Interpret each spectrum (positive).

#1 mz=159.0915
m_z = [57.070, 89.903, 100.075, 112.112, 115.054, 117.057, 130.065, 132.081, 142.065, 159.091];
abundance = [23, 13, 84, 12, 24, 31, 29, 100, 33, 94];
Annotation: Composition C10H11N2+; not identified further. Confidence 0.98. Retention 350 s. Collision energy 50.
Peaks: m/z 115.054 C9H7+ (loss of CH4N2) | m/z 117.057 C8H7N+• | m/z 130.065 C9H8N+ (loss of CH3N) | m/z 132.081 C9H10N+ (loss of HCN) | m/z 142.065 C10H8N+ (loss of NH3) | m/z 159.091 C10H11N2+ precursor

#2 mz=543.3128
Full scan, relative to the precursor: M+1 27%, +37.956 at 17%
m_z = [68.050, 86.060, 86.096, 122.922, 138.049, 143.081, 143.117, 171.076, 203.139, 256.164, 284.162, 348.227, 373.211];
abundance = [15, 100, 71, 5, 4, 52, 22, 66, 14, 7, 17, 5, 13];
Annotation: C24H43N6O8+; most likely C24H42N6O8 as [M+H]+. No structure assigned. Confidence 0.99. Retention 359 s. Collision energy 50.
Peaks: m/z 68.050 C4H6N+ | m/z 86.060 C4H8NO+ | m/z 86.096 C5H12N+ | m/z 143.081 C6H11N2O2+ | m/z 143.117 C7H15N2O+ | m/z 171.076 C7H11N2O3+ | m/z 203.139 C9H19N2O3+ | m/z 284.162 C15H24O5+•

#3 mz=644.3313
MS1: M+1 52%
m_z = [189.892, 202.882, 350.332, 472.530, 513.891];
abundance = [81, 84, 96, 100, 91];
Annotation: Unassigned. Retention 340 s. Collision energy 50.

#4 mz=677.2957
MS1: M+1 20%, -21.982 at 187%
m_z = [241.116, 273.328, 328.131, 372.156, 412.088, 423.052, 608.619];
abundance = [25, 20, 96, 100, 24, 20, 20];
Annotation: Not annotated. Retention 365 s. Collision energy 50.

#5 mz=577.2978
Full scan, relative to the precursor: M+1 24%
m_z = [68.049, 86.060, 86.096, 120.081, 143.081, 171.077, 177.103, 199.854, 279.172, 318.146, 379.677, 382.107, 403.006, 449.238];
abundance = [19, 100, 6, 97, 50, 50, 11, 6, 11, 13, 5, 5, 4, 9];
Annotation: C27H41N6O8+; most likely C27H40N6O8 as [M+H]+. No structure assigned. Class: Carboxylic acids and derivatives. Confidence 0.99. Retention 352 s. Collision energy 50.
Peaks: m/z 68.049 C4H6N+ | m/z 86.060 C4H8NO+ | m/z 86.096 C5H12N+ | m/z 120.081 C8H10N+ | m/z 143.081 C6H11N2O2+ | m/z 171.077 C7H11N2O3+ | m/z 318.146 C18H22O5+• | m/z 449.238 C22H33N4O6+

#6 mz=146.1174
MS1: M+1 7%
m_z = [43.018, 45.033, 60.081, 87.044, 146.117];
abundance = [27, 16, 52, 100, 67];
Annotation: Composition C7H16NO2+; not identified further. Confidence 1.00. Retention 357 s. Collision energy 50.
Peaks: m/z 43.018 C2H3O+ | m/z 45.033 C2H5O+ | m/z 60.081 C3H10N+ (loss of C4H6O2) | m/z 87.044 C4H7O2+ (loss of C3H9N) | m/z 146.117 C7H16NO2+ precursor

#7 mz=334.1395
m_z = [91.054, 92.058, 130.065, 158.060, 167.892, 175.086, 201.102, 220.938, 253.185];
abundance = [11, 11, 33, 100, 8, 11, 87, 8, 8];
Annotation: C16H20N3O5+; most likely C16H19N3O5 as [M+H]+. No structure assigned. Confidence 0.79. Retention 342 s. Collision energy 50.
Peaks: m/z 91.054 C7H7+ | m/z 130.065 C9H8N+ | m/z 158.060 C10H8NO+ | m/z 175.086 C10H11N2O+ | m/z 201.102 C12H13N2O+

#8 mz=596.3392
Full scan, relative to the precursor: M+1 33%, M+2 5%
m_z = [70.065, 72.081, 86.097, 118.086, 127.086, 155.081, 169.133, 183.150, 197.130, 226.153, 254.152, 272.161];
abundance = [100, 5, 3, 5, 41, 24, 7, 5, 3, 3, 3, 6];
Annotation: Composition C27H46N7O8+; not identified further. Confidence 0.93. Retention 340 s. Collision energy 50.
Peaks: m/z 70.065 C4H8N+ | m/z 72.081 C4H10N+ | m/z 118.086 C5H12NO2+ | m/z 127.086 C6H11N2O+ | m/z 155.081 C7H11N2O2+ | m/z 169.133 C9H17N2O+ | m/z 183.150 C10H19N2O+

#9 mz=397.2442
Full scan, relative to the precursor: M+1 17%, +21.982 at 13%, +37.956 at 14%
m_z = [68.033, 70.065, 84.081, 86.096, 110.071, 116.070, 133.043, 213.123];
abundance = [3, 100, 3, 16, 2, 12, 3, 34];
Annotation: C19H33N4O5+; most likely C19H32N4O5 as [M+H]+. No structure assigned. Confidence 0.99. Retention 358 s. Collision energy 50.
Peaks: m/z 70.065 C4H8N+ | m/z 86.096 C5H12N+ | m/z 116.070 C5H10NO2+ | m/z 213.123 C10H17N2O3+
Chance of each structure for C19H32N4O5 [M+H]+: CC(C)CC(N)C(=O)NC(C)C(=O)N1CCCC1C(=O)N1CCCC1C(=O)O (in silico): 0.05 | CC(C)CC(NC(=O)C(C)N)C(=O)N1CCCC1C(=O)N1CCCC1C(=O)O (in silico): 0.04 | CCC(C)C(NC(=O)C(C)N)C(=O)N1CCCC1C(=O)N1CCCC1C(=O)O (in silico): 0.04 | CCC(C)C(N)C(=O)NC(C)C(=O)N1CCCC1C(=O)N1CCCC1C(=O)O (in silico): 0.03 | other: 0.84

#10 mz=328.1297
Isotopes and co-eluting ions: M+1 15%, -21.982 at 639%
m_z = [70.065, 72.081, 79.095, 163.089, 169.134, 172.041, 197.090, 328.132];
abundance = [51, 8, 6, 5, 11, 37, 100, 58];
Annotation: C12H23N3NaO4S+; most likely C12H23N3O4S as [M+Na]+. No structure assigned. Confidence 0.98. Retention 366 s. Collision energy 50.
Peaks: m/z 70.065 C4H8N+ | m/z 72.081 C4H10N+ | m/z 169.134 C9H17N2O+ | m/z 172.041 C5H11NNaO2S+ | m/z 197.090 C7H14N2NaO3+ | m/z 328.132 C12H23N3NaO4S+ precursor
Chance of each structure for C12H23N3O4S [M+Na]+: Gly-Val-Met, CSCCC(NC(=O)C(NC(=O)CN)C(C)C)C(=O)O: 0.14 | Val-Gly-Met, CSCCC(NC(=O)CNC(=O)C(N)C(C)C)C(=O)O: 0.03 | other: 0.83

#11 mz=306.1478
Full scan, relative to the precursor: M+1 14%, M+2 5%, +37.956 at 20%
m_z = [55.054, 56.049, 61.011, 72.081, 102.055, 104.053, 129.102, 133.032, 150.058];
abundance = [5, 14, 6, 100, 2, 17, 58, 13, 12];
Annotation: C12H24N3O4S+; most likely C12H23N3O4S as [M+H]+. No structure assigned. Confidence 0.98. Retention 363 s. Collision energy 50.
Peaks: m/z 55.054 C4H7+ | m/z 56.049 C3H6N+ | m/z 61.011 C2H5S+ | m/z 72.081 C4H10N+ | m/z 104.053 C4H10NS+ | m/z 129.102 C6H13N2O+ | m/z 133.032 C5H9O2S+ | m/z 150.058 C5H12NO2S+
Chance of each structure for C12H23N3O4S [M+H]+: Val-Gly-Met, CSCCC(NC(=O)CNC(=O)C(N)C(C)C)C(=O)O: 0.23 | Gly-Val-Met, CSCCC(NC(=O)C(NC(=O)CN)C(C)C)C(=O)O: 0.10 | other: 0.67

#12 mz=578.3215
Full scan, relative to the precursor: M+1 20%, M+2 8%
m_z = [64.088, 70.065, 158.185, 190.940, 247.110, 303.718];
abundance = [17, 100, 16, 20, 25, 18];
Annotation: No confident match or formula. Retention 360 s. Collision energy 50.

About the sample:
Organism or sample type: Escherichia coli
MS platform: Thermo Orbitrap Exploris 240
This injection: strain: clinical isolate; dose: 4x MIC; time: 0 h; material: culture supernatant
Title: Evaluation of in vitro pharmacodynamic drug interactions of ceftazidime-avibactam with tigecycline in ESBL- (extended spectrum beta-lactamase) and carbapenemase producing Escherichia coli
